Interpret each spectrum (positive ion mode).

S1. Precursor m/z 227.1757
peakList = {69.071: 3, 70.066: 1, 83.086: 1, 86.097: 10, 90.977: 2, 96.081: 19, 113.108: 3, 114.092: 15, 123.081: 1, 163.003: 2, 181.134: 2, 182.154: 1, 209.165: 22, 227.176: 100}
Composition C12H23N2O2+; not identified further. Estimated probability 1.00. RT 0.7 min.
Fragment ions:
  69.071: C5H9+
  70.066: C4H8N+
  83.086: C6H11+
  86.097: C5H12N+
  96.081: C6H10N+
  113.108: C6H13N2+
  114.092: C6H12NO+
  123.081: C8H11O+
  181.134: C10H17N2O+ (C2H6O lost)
  182.154: C11H20NO+ (CH3NO lost)
  209.165: C12H21N2O+ (H2O lost)
  227.176: C12H23N2O2+ precursor

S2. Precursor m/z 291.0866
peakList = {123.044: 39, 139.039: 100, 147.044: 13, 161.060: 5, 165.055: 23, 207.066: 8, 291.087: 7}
epicatechin, C15H14O6, [M+H]+, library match (level 2). SMILES Oc1cc(O)c2c(c1)OC(c1ccc(O)c(O)c1)C(O)C2 Ambiguous: 3`,4,4`,5,7-Pentahydroxyflavan (Oc1cc(O)c2c(c1)OC(c1ccc(O)c(O)c1)CC2O) fits too. (Phenylpropanoids and polyketides > Flavonoids). RT 0.9 min.
Fragment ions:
  123.044: C7H7O2+
  139.039: C7H7O3+
  147.044: C9H7O2+
  161.060: C10H9O2+
  165.055: C9H9O3+
  207.066: C11H11O4+ (C4H4O2 lost)
  291.087: C15H15O6+ precursor

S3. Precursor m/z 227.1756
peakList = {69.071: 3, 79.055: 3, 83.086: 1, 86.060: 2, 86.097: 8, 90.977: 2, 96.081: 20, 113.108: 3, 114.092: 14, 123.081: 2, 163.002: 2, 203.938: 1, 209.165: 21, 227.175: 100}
Composition C12H23N2O2+; not identified further. Estimated probability 0.99. RT 0.9 min.
Fragment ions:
  69.071: C5H9+
  79.055: C6H7+
  83.086: C6H11+
  86.060: C4H8NO+
  86.097: C5H12N+
  96.081: C6H10N+
  113.108: C6H13N2+
  114.092: C6H12NO+
  123.081: C8H11O+
  209.165: C12H21N2O+ (H2O lost)
  227.175: C12H23N2O2+ precursor

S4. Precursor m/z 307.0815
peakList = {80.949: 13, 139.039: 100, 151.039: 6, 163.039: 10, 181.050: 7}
[M+H]+ of Epigallocatechin (C15H14O7); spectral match. Oc1cc(C2Oc3cc(O)cc(O)c3CC2O)cc(O)c1O. Class: Phenylpropanoids and polyketides / Flavonoids. RT 0.9 min.
Fragment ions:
  139.039: C7H7O3+
  151.039: C8H7O3+
  163.039: C9H7O3+
  181.050: C9H9O4+ (*C1Oc2cc(O)cc(O)c2CC1O)

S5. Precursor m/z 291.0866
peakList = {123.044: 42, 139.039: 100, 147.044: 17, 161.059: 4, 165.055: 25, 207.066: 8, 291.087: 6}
[M+H]+, C15H14O6, Oc1cc(O)c2c(c1)OC(c1ccc(O)c(O)c1)C(O)C2, epicatechin [level 2] Ambiguous: 3`,4,4`,5,7-Pentahydroxyflavan (Oc1cc(O)c2c(c1)OC(c1ccc(O)c(O)c1)CC2O) fits too. Belongs to Phenylpropanoids and polyketides > Flavonoids. RT 1.0 min.
Fragment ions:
  123.044: C7H7O2+
  139.039: C7H7O3+
  147.044: C9H7O2+
  161.059: C10H9O2+
  165.055: C9H9O3+
  207.066: C11H11O4+ (C4H4O2 lost)
  291.087: C15H15O6+ precursor

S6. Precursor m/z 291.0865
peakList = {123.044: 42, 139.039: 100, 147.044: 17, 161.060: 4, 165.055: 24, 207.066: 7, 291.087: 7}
[M+H]+ of epicatechin (C15H14O6); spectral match. Oc1cc(O)c2c(c1)OC(c1ccc(O)c(O)c1)C(O)C2 Alternative with the same formula: 3`,4,4`,5,7-Pentahydroxyflavan (Oc1cc(O)c2c(c1)OC(c1ccc(O)c(O)c1)CC2O). Class: Phenylpropanoids and polyketides > Flavonoids. RT 1.2 min.
Fragment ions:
  123.044: C7H7O2+
  139.039: C7H7O3+
  147.044: C9H7O2+
  161.060: C10H9O2+
  165.055: C9H9O3+
  207.066: C11H11O4+ (C4H4O2 lost)
  291.087: C15H15O6+ precursor

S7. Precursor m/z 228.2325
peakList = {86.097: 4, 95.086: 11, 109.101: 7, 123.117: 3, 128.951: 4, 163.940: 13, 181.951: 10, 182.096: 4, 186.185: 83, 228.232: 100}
C14H30NO+; most likely C14H29NO as [M+H]+. No structure assigned. Estimated probability 0.93. RT 1.3 min.
Structure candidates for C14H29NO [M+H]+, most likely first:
  N-propan-2-ylundecanamide, CCCCCCCCCCC(=O)NC(C)C: 0.19
  N-propylundecanamide, CCCCCCCCCCC(=O)NCCC: 0.08
  NN-Dimethyllauramide, CCCCCCCCCCCC(=O)N(C)C: 0.04
  none of these: 0.69
Fragment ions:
  86.097: C5H12N+
  95.086: C7H11+
  109.101: C8H13+
  123.117: C9H15+
  186.185: C11H24NO+ (C3H6 lost)
  228.232: C14H30NO+ precursor

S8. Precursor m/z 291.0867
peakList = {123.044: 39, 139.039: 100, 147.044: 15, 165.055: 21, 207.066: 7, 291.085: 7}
C15H14O6, seen as [M+H]+. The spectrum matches epicatechin, Oc1cc(O)c2c(c1)OC(c1ccc(O)c(O)c1)C(O)C2 (MSI level 2). Alternative with the same formula: 3`,4,4`,5,7-Pentahydroxyflavan (Oc1cc(O)c2c(c1)OC(c1ccc(O)c(O)c1)CC2O). (Phenylpropanoids and polyketides > Flavonoids). RT 1.3 min.
Fragment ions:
  123.044: C7H7O2+
  139.039: C7H7O3+
  147.044: C9H7O2+
  165.055: C9H9O3+
  207.066: C11H11O4+ (C4H4O2 lost)
  291.085: C15H15O6+ precursor

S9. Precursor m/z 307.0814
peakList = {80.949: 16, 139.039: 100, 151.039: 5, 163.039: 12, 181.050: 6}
Formula C15H14O7, ion [M+H]+. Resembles Epigallocatechin (Oc1cc(O)c2c(c1)OC(c1cc(O)c(O)c(O)c1)C(O)C2) but not peak for peak; possibly an isomer. Class: Phenylpropanoids and polyketides / Flavonoids. RT 1.4 min.
Fragment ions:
  139.039: C7H7O3+
  151.039: C8H7O3+
  163.039: C9H7O3+
  181.050: C9H9O4+

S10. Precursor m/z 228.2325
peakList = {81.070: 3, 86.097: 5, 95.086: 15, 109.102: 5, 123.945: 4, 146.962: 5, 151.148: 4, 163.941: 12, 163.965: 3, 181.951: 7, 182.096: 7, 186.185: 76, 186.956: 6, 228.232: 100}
C14H30NO+; most likely C14H29NO as [M+H]+. No structure assigned. Estimated probability 0.93. RT 1.4 min.
Structure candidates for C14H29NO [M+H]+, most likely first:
  N-propan-2-ylundecanamide, CCCCCCCCCCC(=O)NC(C)C: 0.19
  N-propylundecanamide, CCCCCCCCCCC(=O)NCCC: 0.08
  NN-Dimethyllauramide, CCCCCCCCCCCC(=O)N(C)C: 0.04
  none of these: 0.69
Fragment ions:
  81.070: C6H9+
  86.097: C5H12N+
  95.086: C7H11+
  109.102: C8H13+
  151.148: C11H19+ (C3H11NO lost)
  186.185: C11H24NO+ (C3H6 lost)
  228.232: C14H30NO+ precursor

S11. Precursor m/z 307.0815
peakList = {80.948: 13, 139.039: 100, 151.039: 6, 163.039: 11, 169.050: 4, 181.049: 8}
[M+H]+ of C15H14O7. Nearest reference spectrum Epigallocatechin, c1(O)cc(C2Oc3cc(O)cc(O)c3CC2O)cc(O)c1O; the fit is partial, so an isomer is as likely. Compound class: Phenylpropanoids and polyketides > Flavonoids. RT 1.5 min.
Fragment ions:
  139.039: C7H7O3+
  151.039: C8H7O3+
  163.039: C9H7O3+
  169.050: C8H9O4+
  181.049: C9H9O4+

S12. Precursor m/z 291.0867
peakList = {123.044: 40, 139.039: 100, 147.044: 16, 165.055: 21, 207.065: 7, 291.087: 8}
Level 2: epicatechin | C15H14O6 | [M+H]+ | Oc1cc(O)c2c(c1)OC(c1ccc(O)c(O)c1)C(O)C2 The isomer 3`,4,4`,5,7-Pentahydroxyflavan (Oc1cc(O)c2c(c1)OC(c1ccc(O)c(O)c1)CC2O) fits about as well. Compound class: Phenylpropanoids and polyketides > Flavonoids. RT 1.6 min.
Fragment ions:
  123.044: C7H7O2+
  139.039: C7H7O3+
  147.044: C9H7O2+
  165.055: C9H9O3+
  207.065: C11H11O4+ (C4H4O2 lost)
  291.087: C15H15O6+ precursor

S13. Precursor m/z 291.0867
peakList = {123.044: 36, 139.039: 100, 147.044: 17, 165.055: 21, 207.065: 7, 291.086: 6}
[M+H]+, C15H14O6, Oc1cc(O)c2c(c1)OC(c1ccc(O)c(O)c1)C(O)C2, epicatechin [level 2] Could also be 3`,4,4`,5,7-Pentahydroxyflavan (Oc1cc(O)c2c(c1)OC(c1ccc(O)c(O)c1)CC2O). Compound class: Phenylpropanoids and polyketides > Flavonoids. RT 1.8 min.
Fragment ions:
  123.044: C7H7O2+
  139.039: C7H7O3+
  147.044: C9H7O2+
  165.055: C9H9O3+
  207.065: C11H11O4+ (C4H4O2 lost)
  291.086: C15H15O6+ precursor

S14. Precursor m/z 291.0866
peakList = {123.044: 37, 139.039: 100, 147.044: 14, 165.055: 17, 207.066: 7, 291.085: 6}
Level 2: epicatechin | C15H14O6 | [M+H]+ | Oc1ccc(C2Oc3cc(O)cc(O)c3CC2O)cc1O Alternative with the same formula: 3`,4,4`,5,7-Pentahydroxyflavan (Oc1cc(O)c2c(c1)OC(c1ccc(O)c(O)c1)CC2O). Belongs to Phenylpropanoids and polyketides > Flavonoids. RT 1.9 min.
Fragment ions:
  123.044: C7H7O2+
  139.039: C7H7O3+
  147.044: C9H7O2+
  165.055: C9H9O3+
  207.066: C11H11O4+ (C4H4O2 lost)
  291.085: C15H15O6+ precursor

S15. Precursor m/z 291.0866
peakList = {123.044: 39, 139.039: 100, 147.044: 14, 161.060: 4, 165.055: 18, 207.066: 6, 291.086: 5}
[M+H]+, C15H14O6, Oc1cc(O)c2c(c1)OC(c1ccc(O)c(O)c1)C(O)C2, epicatechin [level 2] The isomer 3`,4,4`,5,7-Pentahydroxyflavan (Oc1cc(O)c2c(c1)OC(c1ccc(O)c(O)c1)CC2O) fits about as well. Compound class: Flavonoids. RT 2.1 min.
Fragment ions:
  123.044: C7H7O2+
  139.039: C7H7O3+
  147.044: C9H7O2+
  161.060: C10H9O2+
  165.055: C9H9O3+
  207.066: C11H11O4+ (C4H4O2 lost)
  291.086: C15H15O6+ precursor

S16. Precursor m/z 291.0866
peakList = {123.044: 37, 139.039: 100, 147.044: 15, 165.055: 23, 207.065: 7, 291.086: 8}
Neutral formula C15H14O6 ([M+H]+); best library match epicatechin, SMILES Oc1cc(O)c2c(c1)OC(c1ccc(O)c(O)c1)C(O)C2. The spectrum does not separate it from 3`,4,4`,5,7-Pentahydroxyflavan (Oc1cc(O)c2c(c1)OC(c1ccc(O)c(O)c1)CC2O). Belongs to Phenylpropanoids and polyketides > Flavonoids. RT 2.3 min.
Fragment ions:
  123.044: C7H7O2+
  139.039: C7H7O3+
  147.044: C9H7O2+
  165.055: C9H9O3+
  207.065: C11H11O4+ (C4H4O2 lost)
  291.086: C15H15O6+ precursor

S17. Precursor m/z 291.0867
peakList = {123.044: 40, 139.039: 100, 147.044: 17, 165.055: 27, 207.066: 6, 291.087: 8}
Level 2: epicatechin | C15H14O6 | [M+H]+ | Oc1cc(O)c2c(c1)OC(c1ccc(O)c(O)c1)C(O)C2 Ambiguous: 3`,4,4`,5,7-Pentahydroxyflavan (Oc1cc(O)c2c(c1)OC(c1ccc(O)c(O)c1)CC2O) fits too. Belongs to Phenylpropanoids and polyketides / Flavonoids. RT 2.4 min.
Fragment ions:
  123.044: C7H7O2+
  139.039: C7H7O3+
  147.044: C9H7O2+
  165.055: C9H9O3+
  207.066: C11H11O4+ (C4H4O2 lost)
  291.087: C15H15O6+ precursor

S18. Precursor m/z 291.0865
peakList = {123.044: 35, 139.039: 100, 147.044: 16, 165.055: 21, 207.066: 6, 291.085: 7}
Neutral formula C15H14O6 ([M+H]+); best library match epicatechin, SMILES Oc1cc(O)c2c(c1)OC(c1ccc(O)c(O)c1)C(O)C2. The isomer 3`,4,4`,5,7-Pentahydroxyflavan (Oc1cc(O)c2c(c1)OC(c1ccc(O)c(O)c1)CC2O) fits about as well. Belongs to Phenylpropanoids and polyketides / Flavonoids. RT 2.6 min.
Fragment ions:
  123.044: C7H7O2+
  139.039: C7H7O3+
  147.044: C9H7O2+
  165.055: C9H9O3+
  207.066: C11H11O4+ (C4H4O2 lost)
  291.085: C15H15O6+ precursor

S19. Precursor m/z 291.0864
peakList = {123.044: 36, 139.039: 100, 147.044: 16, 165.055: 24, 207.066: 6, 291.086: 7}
epicatechin, C15H14O6, [M+H]+, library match (level 2). SMILES c1c(O)cc2c(c1O)CC(O)C(c1ccc(O)c(O)c1)O2 Alternative with the same formula: 3`,4,4`,5,7-Pentahydroxyflavan (Oc1cc(O)c2c(c1)OC(c1ccc(O)c(O)c1)CC2O). Compound class: Phenylpropanoids and polyketides / Flavonoids. RT 2.7 min.
Fragment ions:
  123.044: C7H7O2+
  139.039: C7H7O3+
  147.044: C9H7O2+
  165.055: C9H9O3+
  207.066: C11H11O4+ (C4H4O2 lost)
  291.086: C15H15O6+ precursor

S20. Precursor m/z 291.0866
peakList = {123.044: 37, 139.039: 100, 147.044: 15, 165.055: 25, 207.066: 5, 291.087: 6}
[M+H]+ of epicatechin (C15H14O6); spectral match. Oc1cc(O)c2c(c1)OC(c1ccc(O)c(O)c1)C(O)C2 The isomer 3`,4,4`,5,7-Pentahydroxyflavan (Oc1cc(O)c2c(c1)OC(c1ccc(O)c(O)c1)CC2O) fits about as well. Belongs to Flavonoids. RT 2.9 min.
Fragment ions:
  123.044: C7H7O2+
  139.039: C7H7O3+
  147.044: C9H7O2+
  165.055: C9H9O3+
  207.066: C11H11O4+ (C4H4O2 lost)
  291.087: C15H15O6+ precursor

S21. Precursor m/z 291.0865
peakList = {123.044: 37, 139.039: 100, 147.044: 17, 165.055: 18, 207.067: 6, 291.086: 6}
epicatechin, C15H14O6, [M+H]+, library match (level 2). SMILES Oc1cc(O)c2c(c1)OC(c1ccc(O)c(O)c1)C(O)C2 The isomer 3`,4,4`,5,7-Pentahydroxyflavan (Oc1cc(O)c2c(c1)OC(c1ccc(O)c(O)c1)CC2O) fits about as well. Compound class: Phenylpropanoids and polyketides / Flavonoids. RT 3.0 min.
Fragment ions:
  123.044: C7H7O2+
  139.039: C7H7O3+
  147.044: C9H7O2+
  165.055: C9H9O3+
  207.067: C11H11O4+ (C4H4O2 lost)
  291.086: C15H15O6+ precursor

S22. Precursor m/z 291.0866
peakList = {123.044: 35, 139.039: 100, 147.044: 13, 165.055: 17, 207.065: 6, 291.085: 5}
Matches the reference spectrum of epicatechin. Formula C15H14O6, ion [M+H]+, structure Oc1cc(O)c2c(c1)OC(c1ccc(O)c(O)c1)C(O)C2. Alternative with the same formula: 3`,4,4`,5,7-Pentahydroxyflavan (Oc1cc(O)c2c(c1)OC(c1ccc(O)c(O)c1)CC2O). (Phenylpropanoids and polyketides > Flavonoids). RT 3.2 min.
Fragment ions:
  123.044: C7H7O2+
  139.039: C7H7O3+
  147.044: C9H7O2+
  165.055: C9H9O3+
  207.065: C11H11O4+ (C4H4O2 lost)
  291.085: C15H15O6+ precursor

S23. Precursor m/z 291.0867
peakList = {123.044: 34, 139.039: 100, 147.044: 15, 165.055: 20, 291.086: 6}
[M+H]+, C15H14O6, Oc1cc(O)c2c(c1)OC(c1ccc(O)c(O)c1)C(O)C2, epicatechin [level 2] Alternative with the same formula: 3`,4,4`,5,7-Pentahydroxyflavan (Oc1cc(O)c2c(c1)OC(c1ccc(O)c(O)c1)CC2O). Class: Phenylpropanoids and polyketides > Flavonoids. RT 3.5 min.
Fragment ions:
  123.044: C7H7O2+
  139.039: C7H7O3+
  147.044: C9H7O2+
  165.055: C9H9O3+
  291.086: C15H15O6+ precursor

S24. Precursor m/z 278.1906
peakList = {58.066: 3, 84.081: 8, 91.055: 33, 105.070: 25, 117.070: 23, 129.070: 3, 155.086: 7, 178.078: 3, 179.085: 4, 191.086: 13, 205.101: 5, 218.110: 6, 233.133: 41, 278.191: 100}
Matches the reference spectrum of Amitriptyline. Formula C20H23N, ion [M+H]+, structure CN(C)CCC=C1c2ccccc2CCc2ccccc21. Belongs to Dibenzocycloheptenes. RT 3.9 min.
Fragment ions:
  58.066: C3H8N+ dimethyliminium
  84.081: C5H10N+
  91.055: C7H7+ benzyl/tropylium
  105.070: C8H9+
  117.070: C9H9+
  129.070: C10H9+
  155.086: C12H11+
  179.085: C14H11+ (C6H13N lost)
  191.086: C15H11+ (C5H13N lost)
  205.101: C16H13+ (*C=C1c2ccccc2CCc2ccccc21)
  218.110: C17H14+•
  233.133: C18H17+ (C2H7N lost)
  278.191: C20H24N+ precursor

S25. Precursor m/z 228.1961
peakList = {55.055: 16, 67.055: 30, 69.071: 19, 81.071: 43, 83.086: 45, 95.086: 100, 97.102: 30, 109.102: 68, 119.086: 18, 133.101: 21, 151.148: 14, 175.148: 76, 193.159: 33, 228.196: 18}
Composition C13H26NO2+; not identified further. Likely class: Fatty Acyls. Estimated probability 1.00. RT 4.0 min.
Fragment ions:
  55.055: C4H7+
  67.055: C5H7+
  69.071: C5H9+
  81.071: C6H9+
  83.086: C6H11+
  95.086: C7H11+
  97.102: C7H13+
  109.102: C8H13+
  119.086: C9H11+
  133.101: C10H13+ (C3H13NO2 lost)
  151.148: C11H19+ (C2H7NO2 lost)
  175.148: C13H19+ (2 H2O + NH3 lost)
  193.159: C13H21O+ (H2O + NH3 lost)
  228.196: C13H26NO2+ precursor

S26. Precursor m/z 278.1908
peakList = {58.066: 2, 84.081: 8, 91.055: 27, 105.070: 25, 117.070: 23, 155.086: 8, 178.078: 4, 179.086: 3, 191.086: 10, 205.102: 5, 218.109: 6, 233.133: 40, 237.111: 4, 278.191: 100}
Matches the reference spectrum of Amitriptyline. Formula C20H23N, ion [M+H]+, structure CN(C)CCC=C1c2ccccc2CCc2ccccc21. Belongs to Dibenzocycloheptenes. RT 4.1 min.
Fragment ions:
  58.066: C3H8N+ dimethyliminium
  84.081: C5H10N+
  91.055: C7H7+ benzyl/tropylium
  105.070: C8H9+
  117.070: C9H9+
  155.086: C12H11+
  179.086: C14H11+ (C6H13N lost)
  191.086: C15H11+ (C5H13N lost)
  205.102: C16H13+ (*C=C1c2ccccc2CCc2ccccc21)
  218.109: C17H14+•
  233.133: C18H17+ (C2H7N lost)
  278.191: C20H24N+ precursor

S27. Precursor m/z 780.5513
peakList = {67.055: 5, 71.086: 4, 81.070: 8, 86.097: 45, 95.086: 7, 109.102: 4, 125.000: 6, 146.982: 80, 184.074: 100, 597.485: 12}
Composition C42H80NNaO8P+; not identified further. Likely class: Glycerophospholipids. Estimated probability 0.99. RT 4.8 min.
Fragment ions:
  67.055: C5H7+
  71.086: C5H11+
  81.070: C6H9+
  86.097: C5H12N+
  95.086: C7H11+
  109.102: C8H13+
  146.982: C2H5NaO4P+

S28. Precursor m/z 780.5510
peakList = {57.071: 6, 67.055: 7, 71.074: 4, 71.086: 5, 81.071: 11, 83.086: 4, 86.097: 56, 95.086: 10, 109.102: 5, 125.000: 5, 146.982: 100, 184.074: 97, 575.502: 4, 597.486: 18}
Composition C42H80NNaO8P+; not identified further. Likely class: Glycerophospholipids. Estimated probability 0.99. RT 5.0 min.
Fragment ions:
  57.071: C4H9+
  67.055: C5H7+
  71.086: C5H11+
  81.071: C6H9+
  83.086: C6H11+
  86.097: C5H12N+
  95.086: C7H11+
  109.102: C8H13+
  146.982: C2H5NaO4P+

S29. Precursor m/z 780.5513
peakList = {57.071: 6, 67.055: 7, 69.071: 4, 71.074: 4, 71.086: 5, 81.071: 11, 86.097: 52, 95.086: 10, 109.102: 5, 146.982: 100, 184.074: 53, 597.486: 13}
C42H80NNaO8P+; most likely C42H80NO8P as [M+Na]+. No structure assigned. Likely class: Glycerophospholipids. Estimated probability 0.95. RT 5.1 min.
Fragment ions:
  57.071: C4H9+
  67.055: C5H7+
  69.071: C5H9+
  71.086: C5H11+
  81.071: C6H9+
  86.097: C5H12N+
  95.086: C7H11+
  109.102: C8H13+
  146.982: C2H5NaO4P+

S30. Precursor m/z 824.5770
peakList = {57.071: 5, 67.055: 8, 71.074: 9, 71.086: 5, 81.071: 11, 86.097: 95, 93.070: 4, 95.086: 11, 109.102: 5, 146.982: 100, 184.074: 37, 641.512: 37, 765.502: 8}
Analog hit: PC 34:1 | [M+Na]+ | delta +42.0106 | +C2H2O. (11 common, 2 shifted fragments) Formula C44H84NO9P, [M+Na]+. The formula is firmer than the structure. RT 5.4 min.
Fragment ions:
  71.086: C5H11+
  81.071: C6H9+
  86.097: C5H12N+
  95.086: C7H11+
  109.102: C8H13+
  146.982: C2H5NaO4P+

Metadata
Mass spectrometer: Q Exactive
Study design: Mouse fecal samples from ApoE knockout mice were analysed by LC-MS/MS to validate novel bile acid conjugates annotated by the COSMIC workflow. Runs include synthetic bile acid standards, fecal samples and samples spiked with standards.
Preparation in this study: Fecal extracts and synthetic bile acid standards analysed by LC-MS/MS on a Q Exactive; some samples spiked with standards at 0.3 uM.
Run type: standard
Material: phenylalanine-conjugated bile acid standard
Study: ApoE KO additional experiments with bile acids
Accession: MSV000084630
